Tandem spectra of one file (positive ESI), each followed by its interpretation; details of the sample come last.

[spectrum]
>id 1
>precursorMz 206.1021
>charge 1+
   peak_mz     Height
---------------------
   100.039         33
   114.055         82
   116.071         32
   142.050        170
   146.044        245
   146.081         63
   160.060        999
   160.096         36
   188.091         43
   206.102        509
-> Ion C8H16NO5+, likely [M+H]+ of C8H15NO5; structure open. Estimated probability 0.99. Elutes at 54 s.
Fragment ions: 114.055 C5H8NO2+ (loss of C3H8O3); 142.050 C6H8NO3+ (loss of C2H8O2); 146.044 C5H8NO4+ (loss of C3H8O); 146.081 C6H12NO3+ (loss of C2H4O2); 160.060 C6H10NO4+ (loss of C2H6O); 188.091 C8H14NO4+ (loss of H2O); 206.102 C8H16NO5+ (precursor)
Chance of each structure for C8H15NO5 [M+H]+: 2-(3-hydroxypropylamino)pentanedioic acid, O=C(O)CCC(NCCCO)C(=O)O 0.07; CC(CC(=O)O)NC(C(=O)O)C(C)O (in silico) 0.03; other 0.90

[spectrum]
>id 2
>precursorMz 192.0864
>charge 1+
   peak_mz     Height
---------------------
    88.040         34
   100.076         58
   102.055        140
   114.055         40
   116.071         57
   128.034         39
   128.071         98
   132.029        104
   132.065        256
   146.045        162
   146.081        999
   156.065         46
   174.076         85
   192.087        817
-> Ion C7H14NO5+, likely [M+H]+ of C7H13NO5; structure open. Estimated probability 0.99. Elutes at 55 s.
Fragment ions: 100.076 C5H10NO+ (loss of C2H4O4); 102.055 C4H8NO2+ (loss of C3H6O3); 114.055 C5H8NO2+ (loss of C2H6O3); 116.071 C5H10NO2+ (loss of C2H4O3); 128.071 C6H10NO2+ (loss of CH2O2 + H2O); 132.029 C4H6NO4+ (loss of C3H8O); 132.065 C5H10NO3+ (loss of C2H4O2); 146.045 C5H8NO4+ (loss of C2H6O); 146.081 C6H12NO3+ (loss of CH2O2); 156.065 C7H10NO3+ (loss of 2 H2O); 174.076 C7H12NO4+ (loss of H2O); 192.087 C7H14NO5+ (precursor)
Chance of each structure for C7H13NO5 [M+H]+: 2-(3-hydroxypropylamino)butanedioic acid, O=C(O)CC(NCCCO)C(=O)O 0.17; 2-(carboxymethylamino)-4-hydroxypentanoic acid, CC(O)CC(NCC(=O)O)C(=O)O 0.05; other 0.78

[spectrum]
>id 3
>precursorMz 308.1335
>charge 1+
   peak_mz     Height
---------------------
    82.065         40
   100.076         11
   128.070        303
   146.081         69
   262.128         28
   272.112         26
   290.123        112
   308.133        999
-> Ion formula C12H22NO8+; adduct and structure open. Estimated probability 0.98. Elutes at 55 s.
Fragment ions: 82.065 C5H8N+; 128.070 C6H10NO2+; 146.081 C6H12NO3+; 262.128 C11H20NO6+ (loss of CH2O2); 272.112 C12H18NO6+ (loss of 2 H2O); 290.123 C12H20NO7+ (loss of H2O); 308.133 C12H22NO8+ (precursor)

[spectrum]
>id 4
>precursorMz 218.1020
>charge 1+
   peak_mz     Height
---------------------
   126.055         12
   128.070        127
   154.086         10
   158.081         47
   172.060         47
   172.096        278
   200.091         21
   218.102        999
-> Ion C9H16NO5+, likely [M+H]+ of C9H15NO5; structure open. Estimated probability 0.70. Elutes at 58 s.
Fragment ions: 126.055 C6H8NO2+ (loss of C3H8O3); 128.070 C6H10NO2+ (loss of C3H6O3); 158.081 C7H12NO3+ (loss of C2H4O2); 172.060 C7H10NO4+ (loss of C2H6O); 172.096 C8H14NO3+ (loss of CH2O2); 200.091 C9H14NO4+ (loss of H2O); 218.102 C9H16NO5+ (precursor)
Chance of each structure: CC(C(=O)O)N1CC(O)C(O)C(O)C1CO as [M+H-H2O]+ 0.07; O=C(O)C1CCC(O)C2C(O)C(O)CN12 as [M+H]+ 0.06; other 0.87

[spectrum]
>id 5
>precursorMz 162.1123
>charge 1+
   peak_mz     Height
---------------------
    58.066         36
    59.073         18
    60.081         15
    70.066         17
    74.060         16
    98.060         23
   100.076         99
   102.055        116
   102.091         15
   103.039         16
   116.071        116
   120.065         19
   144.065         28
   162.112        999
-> Ion formula C7H16NO3+; adduct and structure open. Estimated probability 1.00. Elutes at 58 s.
Fragment ions: 58.066 C3H8N+; 60.081 C3H10N+; 70.066 C4H8N+ (loss of C3H8O3); 74.060 C3H8NO+ (loss of C4H8O2); 98.060 C5H8NO+ (loss of C2H8O2); 100.076 C5H10NO+ (loss of C2H6O2); 102.055 C4H8NO2+ (loss of C3H8O); 102.091 C5H12NO+ (loss of C2H4O2); 103.039 C4H7O3+ (loss of C3H9N); 116.071 C5H10NO2+ (loss of C2H6O); 120.065 C4H10NO3+ (loss of C3H6); 162.112 C7H16NO3+ (precursor)

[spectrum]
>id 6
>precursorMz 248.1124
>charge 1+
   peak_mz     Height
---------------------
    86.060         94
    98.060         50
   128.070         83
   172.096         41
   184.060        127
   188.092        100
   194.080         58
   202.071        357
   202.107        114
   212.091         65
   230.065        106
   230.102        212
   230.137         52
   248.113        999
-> Ion C10H18NO6+, likely [M+H]+ of C10H17NO6; structure open. Class: Carboxylic acids and derivatives. Estimated probability 0.90. Elutes at 58 s.
Fragment ions: 86.060 C4H8NO+; 98.060 C5H8NO+; 128.070 C6H10NO2+; 172.096 C8H14NO3+ (loss of C2H4O3); 184.060 C8H10NO4+ (loss of C2H8O2); 188.092 C8H14NO4+ (loss of C2H4O2); 194.080 C10H12NO3+ (loss of 3 H2O); 202.071 C8H12NO5+ (loss of C2H6O); 202.107 C9H16NO4+ (loss of CH2O2); 212.091 C10H14NO4+ (loss of 2 H2O); 230.102 C10H16NO5+ (loss of H2O); 248.113 C10H18NO6+ (precursor)

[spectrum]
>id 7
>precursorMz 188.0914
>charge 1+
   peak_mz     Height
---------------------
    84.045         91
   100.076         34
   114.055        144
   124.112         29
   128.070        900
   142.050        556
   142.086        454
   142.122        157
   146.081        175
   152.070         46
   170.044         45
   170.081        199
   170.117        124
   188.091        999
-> Ion formula C8H14NO4+; adduct and structure open. Estimated probability 1.00. Elutes at 59 s.
Fragment ions: 84.045 C4H6NO+; 114.055 C5H8NO2+ (loss of C3H6O2); 128.070 C6H10NO2+ (loss of C2H4O2); 142.050 C6H8NO3+ (loss of C2H6O); 142.086 C7H12NO2+ (loss of CH2O2); 146.081 C6H12NO3+ (loss of C2H2O); 152.070 C8H10NO2+ (loss of 2 H2O); 170.081 C8H12NO3+ (loss of H2O); 188.091 C8H14NO4+ (precursor)

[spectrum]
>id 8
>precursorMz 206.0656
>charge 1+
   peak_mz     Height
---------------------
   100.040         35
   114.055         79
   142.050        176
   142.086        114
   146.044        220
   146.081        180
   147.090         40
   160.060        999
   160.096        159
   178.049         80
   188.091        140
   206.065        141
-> Ion C7H12NO6+, likely [M+H]+ of C7H11NO6; structure open. Class: Carboxylic acids and derivatives. Estimated probability 0.99. Elutes at 59 s.
Fragment ions: 114.055 C5H8NO2+ (loss of C2H4O4); 142.050 C6H8NO3+ (loss of CH2O2 + H2O); 146.044 C5H8NO4+ (loss of C2H4O2); 160.060 C6H10NO4+ (loss of CH2O2); 206.065 C7H12NO6+ (precursor)

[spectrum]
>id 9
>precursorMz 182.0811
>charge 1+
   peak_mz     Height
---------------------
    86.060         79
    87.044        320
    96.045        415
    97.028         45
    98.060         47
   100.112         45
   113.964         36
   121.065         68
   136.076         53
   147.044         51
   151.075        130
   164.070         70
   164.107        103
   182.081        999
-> Ion formula C9H12NO3+; adduct and structure open. Estimated probability 0.98. Elutes at 60 s.
Fragment ions: 86.060 C4H8NO+ (loss of C5H4O2); 87.044 C4H7O2+ (loss of C5H5NO); 96.045 C5H6NO+ (loss of C4H6O2); 97.028 C5H5O2+ (loss of C4H7NO); 98.060 C5H8NO+ (loss of C4H4O2); 121.065 C8H9O+ (loss of CH3NO2); 136.076 C8H10NO+ (loss of CH2O2); 147.044 C9H7O2+ (loss of H2O + NH3); 164.070 C9H10NO2+ (loss of H2O); 182.081 C9H12NO3+ (precursor)

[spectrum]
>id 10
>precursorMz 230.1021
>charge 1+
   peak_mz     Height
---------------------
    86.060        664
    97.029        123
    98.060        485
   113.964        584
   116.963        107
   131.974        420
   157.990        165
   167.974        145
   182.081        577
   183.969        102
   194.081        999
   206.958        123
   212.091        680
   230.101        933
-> Ion formula C10H16NO5+; adduct and structure open. Estimated probability 0.98. Elutes at 62 s.
Fragment ions: 86.060 C4H8NO+; 97.029 C5H5O2+; 98.060 C5H8NO+; 182.081 C9H12NO3+ (loss of CH4O2); 194.081 C10H12NO3+ (loss of 2 H2O); 212.091 C10H14NO4+ (loss of H2O); 230.101 C10H16NO5+ (precursor)

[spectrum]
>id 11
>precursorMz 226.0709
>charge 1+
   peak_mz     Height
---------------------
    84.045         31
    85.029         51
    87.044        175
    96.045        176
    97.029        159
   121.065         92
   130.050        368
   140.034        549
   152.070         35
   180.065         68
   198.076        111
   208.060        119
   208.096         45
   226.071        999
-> Ion formula C10H12NO5+; adduct and structure open. Estimated probability 1.00. Elutes at 62 s.
Fragment ions: 84.045 C4H6NO+; 85.029 C4H5O2+; 87.044 C4H7O2+; 96.045 C5H6NO+; 97.029 C5H5O2+; 121.065 C8H9O+; 130.050 C5H8NO3+ (loss of C5H4O2); 140.034 C6H6NO3+ (loss of C4H6O2); 152.070 C8H10NO2+ (loss of C2H2O3); 180.065 C9H10NO3+ (loss of CH2O2); 198.076 C9H12NO4+ (loss of CO); 208.060 C10H10NO4+ (loss of H2O); 226.071 C10H12NO5+ (precursor)

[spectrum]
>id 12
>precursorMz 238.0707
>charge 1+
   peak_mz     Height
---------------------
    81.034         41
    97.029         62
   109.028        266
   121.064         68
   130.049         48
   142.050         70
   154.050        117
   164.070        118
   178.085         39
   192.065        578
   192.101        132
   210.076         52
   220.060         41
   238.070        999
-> Ion formula C11H12NO5+; adduct and structure open. Estimated probability 1.00. Elutes at 66 s.
Fragment ions: 81.034 C5H5O+; 97.029 C5H5O2+; 109.028 C6H5O2+; 121.064 C8H9O+; 130.049 C5H8NO3+; 142.050 C6H8NO3+ (loss of C5H4O2); 154.050 C7H8NO3+ (loss of C4H4O2); 164.070 C9H10NO2+ (loss of C2H2O3); 192.065 C10H10NO3+ (loss of CH2O2); 210.076 C10H12NO4+ (loss of CO); 220.060 C11H10NO4+ (loss of H2O); 238.070 C11H12NO5+ (precursor)
Chance of each structure for C11H11NO5 [M+H]+: O=C(CN1C(=O)CCC1C(=O)O)c1ccco1 0.12; O=Cc1ccc(CN2C(=O)CCC2C(=O)O)o1 (in silico) 0.09; other 0.79

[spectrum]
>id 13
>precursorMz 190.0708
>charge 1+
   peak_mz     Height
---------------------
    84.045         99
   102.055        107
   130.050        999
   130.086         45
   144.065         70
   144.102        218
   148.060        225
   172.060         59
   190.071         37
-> Neutral formula C7H11NO5 ([M+H]+); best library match N-acetyl-dl-glutamic acid, SMILES O=C(O)C(CCC(=O)O)NC(C)=O. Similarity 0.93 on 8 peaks. Elutes at 69 s.
Fragment ions: 84.045 C4H6NO+; 102.055 C4H8NO2+ (loss of C3H4O3); 130.050 C5H8NO3+ (*CC(NC(C)=O)C(=O)O); 144.065 C6H10NO3+ (loss of CH2O2); 148.060 C5H10NO4+ (loss of C2H2O); 172.060 C7H10NO4+ (loss of H2O); 190.071 C7H12NO5+ (precursor)

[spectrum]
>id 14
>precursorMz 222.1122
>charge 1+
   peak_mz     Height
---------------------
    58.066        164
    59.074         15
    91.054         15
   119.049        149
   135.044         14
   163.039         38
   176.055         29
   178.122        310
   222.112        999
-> Ion formula C12H16NO3+; adduct and structure open. Estimated probability 1.00. Elutes at 73 s.
Fragment ions: 58.066 C3H8N+; 91.054 C7H7+; 119.049 C8H7O+; 135.044 C8H7O2+ (loss of C4H9NO); 163.039 C9H7O3+ (loss of C3H9N); 178.122 C11H16NO+ (loss of CO2); 222.112 C12H16NO3+ (precursor)
Chance of each structure for C12H16NO3 [M]+: C[N+](C)(C)CC(=O)c1ccc(C(=O)O)cc1 (in silico) 0.09; C[N+](C)(C)C(C(=O)O)C(=O)c1ccccc1 (in silico) 0.07; other 0.84

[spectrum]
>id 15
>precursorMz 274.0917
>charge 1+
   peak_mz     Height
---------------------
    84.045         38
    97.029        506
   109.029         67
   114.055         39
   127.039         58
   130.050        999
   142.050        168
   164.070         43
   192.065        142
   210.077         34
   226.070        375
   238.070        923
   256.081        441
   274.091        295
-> Ion formula C11H16NO7+; adduct and structure open. Estimated probability 0.99. Elutes at 77 s.
Fragment ions: 97.029 C5H5O2+; 109.029 C6H5O2+; 127.039 C6H7O3+; 130.050 C5H8NO3+; 142.050 C6H8NO3+; 164.070 C9H10NO2+; 192.065 C10H10NO3+ (loss of CH6O4); 226.070 C10H12NO5+ (loss of CH4O2); 238.070 C11H12NO5+ (loss of 2 H2O); 256.081 C11H14NO6+ (loss of H2O); 274.091 C11H16NO7+ (precursor)
Chance of each structure for C11H17NO8 [M+H-H2O]+: N-Fructosyl pyroglutamate, O=C(O)C1CCC(=O)N1CC1(O)OC(CO)C(O)C1O 0.12; O=C(O)C1CCC(=O)N1CC1(O)OCC(O)C(O)C1O 0.07; O=C(CN1C(=O)CCC1C(=O)O)C(O)C(O)C(O)CO 0.04; other 0.77

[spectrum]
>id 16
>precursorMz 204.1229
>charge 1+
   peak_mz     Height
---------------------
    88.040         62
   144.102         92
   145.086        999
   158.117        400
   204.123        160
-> Ion formula C9H18NO4+; adduct and structure open. Estimated probability 1.00. Elutes at 83 s.
Fragment ions: 88.040 C3H6NO2+; 144.102 C7H14NO2+ (loss of C2H4O2); 145.086 C7H13O3+ (loss of C2H5NO); 158.117 C8H16NO2+ (loss of CH2O2); 204.123 C9H18NO4+ (precursor)

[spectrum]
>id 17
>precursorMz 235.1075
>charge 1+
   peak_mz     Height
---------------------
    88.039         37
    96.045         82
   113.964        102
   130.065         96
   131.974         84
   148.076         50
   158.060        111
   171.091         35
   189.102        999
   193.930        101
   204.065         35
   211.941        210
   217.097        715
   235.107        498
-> Ion C12H15N2O3+, likely [M+H]+ of C12H14N2O3; structure open. Estimated probability 0.91. Elutes at 88 s.
Fragment ions: 96.045 C5H6NO+; 130.065 C9H8N+; 148.076 C9H10NO+ (loss of C3H5NO2); 158.060 C10H8NO+ (loss of C2H7NO2); 189.102 C11H13N2O+ (loss of CH2O2); 217.097 C12H13N2O2+ (loss of H2O); 235.107 C12H15N2O3+ (precursor)
Chance of each structure for C12H14N2O3 [M+H]+: CN1C(C(=O)O)CC2(O)c3ccccc3NC12 0.18; CNC(CC1C(=O)Nc2ccccc21)C(=O)O (in silico) 0.05; other 0.77

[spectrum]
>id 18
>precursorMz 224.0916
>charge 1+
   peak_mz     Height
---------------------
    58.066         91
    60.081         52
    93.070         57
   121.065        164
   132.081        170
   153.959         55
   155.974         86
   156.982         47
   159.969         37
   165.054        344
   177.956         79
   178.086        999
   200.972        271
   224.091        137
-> Ion C11H14NO4+, likely [M+H]+ of C11H13NO4; structure open. Estimated probability 0.95. Elutes at 94 s.
Fragment ions: 58.066 C3H8N+; 60.081 C3H10N+; 93.070 C7H9+; 121.065 C8H9O+; 132.081 C9H10N+ (loss of C2H4O4); 165.054 C9H9O3+ (loss of C2H5NO); 178.086 C10H12NO2+ (loss of CH2O2); 224.091 C11H14NO4+ (precursor)

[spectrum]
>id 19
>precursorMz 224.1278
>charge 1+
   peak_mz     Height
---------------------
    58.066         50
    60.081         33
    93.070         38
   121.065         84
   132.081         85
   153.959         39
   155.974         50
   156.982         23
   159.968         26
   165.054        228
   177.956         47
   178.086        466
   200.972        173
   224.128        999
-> Ion formula C12H18NO3+; adduct and structure open. Estimated probability 0.97. Elutes at 96 s.
Fragment ions: 58.066 C3H8N+; 60.081 C3H10N+; 93.070 C7H9+; 121.065 C8H9O+; 132.081 C9H10N+ (loss of C3H8O3); 165.054 C9H9O3+ (loss of C3H9N); 178.086 C10H12NO2+ (loss of C2H6O); 224.128 C12H18NO3+ (precursor)

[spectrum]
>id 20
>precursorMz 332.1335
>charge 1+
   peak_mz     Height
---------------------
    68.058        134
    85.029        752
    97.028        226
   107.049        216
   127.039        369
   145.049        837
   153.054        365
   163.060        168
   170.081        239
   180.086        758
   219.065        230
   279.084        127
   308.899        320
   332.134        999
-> Ion formula C14H22NO8+; adduct and structure open. Estimated probability 1.00. Elutes at 100 s.
Fragment ions: 85.029 C4H5O2+; 97.028 C5H5O2+; 107.049 C7H7O+; 127.039 C6H7O3+; 145.049 C6H9O4+; 153.054 C8H9O3+; 163.060 C6H11O5+; 170.081 C8H12NO3+; 180.086 C6H14NO5+; 219.065 C12H11O4+; 332.134 C14H22NO8+ (precursor)

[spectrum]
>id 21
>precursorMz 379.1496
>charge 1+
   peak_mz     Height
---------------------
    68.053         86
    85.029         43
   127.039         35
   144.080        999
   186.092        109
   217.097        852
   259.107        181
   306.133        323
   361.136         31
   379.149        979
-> Ion C18H23N2O7+, likely [M+H]+ of C18H22N2O7; structure open. Estimated probability 0.99. Elutes at 100 s.
Fragment ions: 85.029 C4H5O2+; 144.080 C10H10N+; 186.092 C12H12NO+; 217.097 C12H13N2O2+; 259.107 C14H15N2O3+; 306.133 C16H20NO5+ (loss of C2H3NO2); 379.149 C18H23N2O7+ (precursor)
Chance of each structure for C18H22N2O7 [M+H]+: O=C(O)C1Cc2c(n(C3OC(CO)C(O)C(O)C3O)c3ccccc23)CN1 (in silico) 0.20; other 0.80

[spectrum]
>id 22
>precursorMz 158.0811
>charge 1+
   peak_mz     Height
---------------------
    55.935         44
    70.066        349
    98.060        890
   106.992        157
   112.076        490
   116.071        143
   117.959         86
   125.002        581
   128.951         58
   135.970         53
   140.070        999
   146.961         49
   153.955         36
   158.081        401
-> Ion C7H12NO3+, likely [M+H]+ of C7H11NO3; structure open. Estimated probability 0.92. Elutes at 101 s.
Fragment ions: 70.066 C4H8N+ (loss of C3H4O3); 98.060 C5H8NO+ (loss of C2H4O2); 112.076 C6H10NO+ (loss of CH2O2); 116.071 C5H10NO2+ (loss of C2H2O); 140.070 C7H10NO2+ (loss of H2O); 158.081 C7H12NO3+ (precursor)

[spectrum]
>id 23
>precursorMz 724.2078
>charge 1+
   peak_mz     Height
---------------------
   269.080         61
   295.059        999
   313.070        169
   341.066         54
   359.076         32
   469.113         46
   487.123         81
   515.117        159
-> Ion C32H38NO18+, likely [M+NH4]+ of C32H34O18; structure open. Estimated probability 0.74. Elutes at 104 s.
Fragment ions: 269.080 C16H13O4+; 295.059 C17H11O5+; 313.070 C17H13O6+; 341.066 C18H13O7+; 469.113 C24H21O10+; 487.123 C24H23O11+; 515.117 C25H23O12+
Chance of each structure for C32H34O18 [M+NH4]+: O=C(OC1CC(O)(C(=O)O)CC(O)C1O)C1=Cc2cc(O)c(O)cc2C(c2ccc(O)c(O)c2)C1C(=O)OC1CC(O)(C(=O)O)CC(O)C1O 0.28; O=C(C=Cc1cc(O)c2c(c1)C(C(=O)OC1CC(O)(C(=O)O)CC(O)C1O)C(c1ccc(O)c(O)c1)O2)OC1CC(O)(C(=O)O)CC(O)C1O 0.06; O=C(C=Cc1ccc(O)c2c1C(C(=O)OC1CC(O)(C(=O)O)CC(O)C1O)C(c1ccc(O)c(O)c1)O2)OC1CC(O)(C(=O)O)CC(O)C1O 0.04; O=C(C=Cc1cc(O)c2c(c1)C(c1ccc(O)c(O)c1)C(C(=O)OC1CC(O)(C(=O)O)CC(O)C1O)O2)OC1CC(O)(C(=O)O)CC(O)C1O 0.04; other 0.58

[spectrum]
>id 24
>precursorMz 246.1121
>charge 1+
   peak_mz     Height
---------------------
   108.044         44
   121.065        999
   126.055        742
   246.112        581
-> Tentative composition C14H16NO3+. Estimated probability 0.83. Elutes at 106 s.
Fragment ions: 108.044 C6H6NO+; 121.065 C8H9O+; 126.055 C6H8NO2+; 246.112 C14H16NO3+ (precursor)

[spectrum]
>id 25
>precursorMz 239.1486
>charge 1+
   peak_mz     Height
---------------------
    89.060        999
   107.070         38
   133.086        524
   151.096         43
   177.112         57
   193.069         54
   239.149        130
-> Ion formula C10H23O6+; adduct and structure open. Estimated probability 1.00. Elutes at 109 s.
Fragment ions: 89.060 C4H9O2+; 133.086 C6H13O3+; 151.096 C6H15O4+ (loss of C4H8O2); 177.112 C8H17O4+ (loss of C2H6O2); 239.149 C10H23O6+ (precursor)

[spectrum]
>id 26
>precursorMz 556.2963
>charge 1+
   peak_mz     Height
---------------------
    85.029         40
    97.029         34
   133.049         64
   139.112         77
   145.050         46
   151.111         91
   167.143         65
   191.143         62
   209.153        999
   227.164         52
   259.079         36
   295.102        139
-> Tentative composition C24H46NO13+. Estimated probability 0.86. Elutes at 133 s.
Fragment ions: 85.029 C4H5O2+; 133.049 C5H9O4+; 139.112 C9H15O+; 145.050 C6H9O4+; 151.111 C10H15O+; 167.143 C11H19O+; 191.143 C13H19O+; 209.153 C13H21O2+; 227.164 C13H23O3+; 295.102 C11H19O9+

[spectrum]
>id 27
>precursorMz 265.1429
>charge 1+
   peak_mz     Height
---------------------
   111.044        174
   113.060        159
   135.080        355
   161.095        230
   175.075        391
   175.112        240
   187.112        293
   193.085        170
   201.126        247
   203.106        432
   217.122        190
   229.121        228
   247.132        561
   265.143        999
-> Ion C15H21O4+, likely [M+H]+ of C15H20O4; structure open. Estimated probability 0.82. Elutes at 138 s.
Fragment ions: 111.044 C6H7O2+; 113.060 C6H9O2+; 135.080 C9H11O+; 161.095 C11H13O+; 175.075 C11H11O2+ (loss of C4H10O2); 175.112 C12H15O+ (loss of C3H6O3); 187.112 C13H15O+ (loss of C2H6O3); 193.085 C11H13O3+ (loss of C4H8O); 201.126 C14H17O+ (loss of CH2O2 + H2O); 203.106 C13H15O2+ (loss of C2H6O2); 217.122 C14H17O2+ (loss of CH4O2); 229.121 C15H17O2+ (loss of 2 H2O); 247.132 C15H19O3+ (loss of H2O); 265.143 C15H21O4+ (precursor)

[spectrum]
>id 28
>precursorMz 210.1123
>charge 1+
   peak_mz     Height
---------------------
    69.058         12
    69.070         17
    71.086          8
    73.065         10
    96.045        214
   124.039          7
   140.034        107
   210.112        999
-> Ion formula C11H16NO3+; adduct and structure open. Estimated probability 0.98. Elutes at 153 s.
Fragment ions: 69.070 C5H9+; 73.065 C4H9O+; 96.045 C5H6NO+; 140.034 C6H6NO3+ (loss of C5H10); 210.112 C11H16NO3+ (precursor)

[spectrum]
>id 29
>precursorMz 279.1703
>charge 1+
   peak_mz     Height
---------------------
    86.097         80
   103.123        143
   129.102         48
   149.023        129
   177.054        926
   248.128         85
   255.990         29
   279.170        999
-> Ion C15H23N2O3+, likely [M+H]+ of C15H22N2O3; structure open. Class: Cinnamic acids and derivatives. Estimated probability 0.92. Elutes at 182 s.
Fragment ions: 86.097 C5H12N+; 103.123 C5H15N2+; 129.102 C6H13N2O+; 149.023 C8H5O3+; 177.054 C10H9O3+; 248.128 C14H18NO3+ (loss of CH5N); 279.170 C15H23N2O3+ (precursor)
Chance of each structure for C15H22N2O3 [M+H]+: Feruloylcadaverine, COc1cc(C=CC(=O)NCCCCCN)ccc1O 0.26; CNCCCCNC(=O)C=Cc1ccc(O)c(OC)c1 (in silico) 0.10; other 0.64

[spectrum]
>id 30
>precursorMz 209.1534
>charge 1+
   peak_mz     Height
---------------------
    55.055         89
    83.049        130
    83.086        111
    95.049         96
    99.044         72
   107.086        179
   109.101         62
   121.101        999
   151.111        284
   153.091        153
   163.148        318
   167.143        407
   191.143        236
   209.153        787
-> Ion formula C13H21O2+; adduct and structure open. Estimated probability 1.00. Elutes at 189 s.
Fragment ions: 55.055 C4H7+; 83.049 C5H7O+; 83.086 C6H11+; 95.049 C6H7O+; 99.044 C5H7O2+; 107.086 C8H11+; 109.101 C8H13+; 121.101 C9H13+ (loss of C4H8O2); 151.111 C10H15O+ (loss of C3H6O); 153.091 C9H13O2+ (loss of C4H8); 163.148 C12H19+ (loss of CH2O2); 167.143 C11H19O+ (loss of C2H2O); 191.143 C13H19O+ (loss of H2O); 209.153 C13H21O2+ (precursor)

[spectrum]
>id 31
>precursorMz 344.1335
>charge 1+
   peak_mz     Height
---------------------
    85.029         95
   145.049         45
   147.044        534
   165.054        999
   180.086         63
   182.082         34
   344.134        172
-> Ion C15H22NO8+, likely [M+NH4]+ of C15H18O8; structure open. Estimated probability 1.00. Elutes at 192 s.
Fragment ions: 85.029 C4H5O2+; 145.049 C6H9O4+; 147.044 C9H7O2+; 165.054 C9H9O3+; 180.086 C6H14NO5+; 344.134 C15H22NO8+ (precursor)
Chance of each structure for C15H18O8 [M+NH4]+: O=C(O)C=Cc1ccc(OC2OC(CO)C(O)C(O)C2O)cc1 0.30; Coumaroyl Hexoside, O=C(C=Cc1ccc(O)cc1)OC1OC(CO)C(O)C(O)C1O 0.08; O=C(O)C=Cc1ccccc1OC1OC(CO)C(O)C(O)C1O 0.05; other 0.57

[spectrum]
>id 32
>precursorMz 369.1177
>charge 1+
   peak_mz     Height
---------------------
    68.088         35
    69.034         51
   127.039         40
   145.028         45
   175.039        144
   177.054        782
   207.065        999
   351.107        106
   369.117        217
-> Tentative composition C17H21O9+. Estimated probability 0.86. Elutes at 207 s.
Fragment ions: 69.034 C4H5O+; 127.039 C6H7O3+; 145.028 C9H5O2+; 175.039 C10H7O3+; 177.054 C10H9O3+; 207.065 C11H11O4+; 351.107 C17H19O8+ (loss of H2O); 369.117 C17H21O9+ (precursor)
Chance of each structure for C17H22O10 [M+H-H2O]+: Sinapoylhexoside, COc1cc(C=CC(=O)OC2OC(CO)C(O)C(O)C2O)cc(OC)c1O 0.13; COc1cc(C=CC(=O)OCC(O)C(O)C(O)C(O)C=O)cc(OC)c1O 0.11; sinapoyl glucose, COc1cc(C=CC(=O)C(=O)C(O)C(O)C(O)C(O)CO)cc(OC)c1O 0.09; other 0.67

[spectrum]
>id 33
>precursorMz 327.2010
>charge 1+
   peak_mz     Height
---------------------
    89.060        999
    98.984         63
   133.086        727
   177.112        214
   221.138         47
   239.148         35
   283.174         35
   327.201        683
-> Best structure, with high confidence: heptaethylene glycol, OCCOCCOCCOCCOCCOCCOCCO (C14H30O8, [M+H]+). Class: Organooxygen compounds. Estimated probability 0.98. Elutes at 215 s.
Fragment ions: 89.060 C4H9O2+ (*CCOCCO); 133.086 C6H13O3+ (*CCOCCOCCO); 177.112 C8H17O4+ (*CCOCCOCCOCCO); 221.138 C10H21O5+ (*CCOCCOCCOCCOCCO); 327.201 C14H31O8+ (precursor)
Chance of each structure for C14H30O8 [M+H]+: heptaethylene glycol, OCCOCCOCCOCCOCCOCCOCCO 0.98; other 0.02

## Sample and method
Species: Solanum swartzianum
Mass spectrometer: Q Exactive Plus
Preparation in this study: Herbarium plant material extracted; LC-MS/MS on Q Exactive Plus in positive mode.
Material: herbarium plant specimen
Method: positive mode, Q Exactive Plus
Title: RFA Herbarium Solanum samples 2018
Tags: Solanum, Herbarium
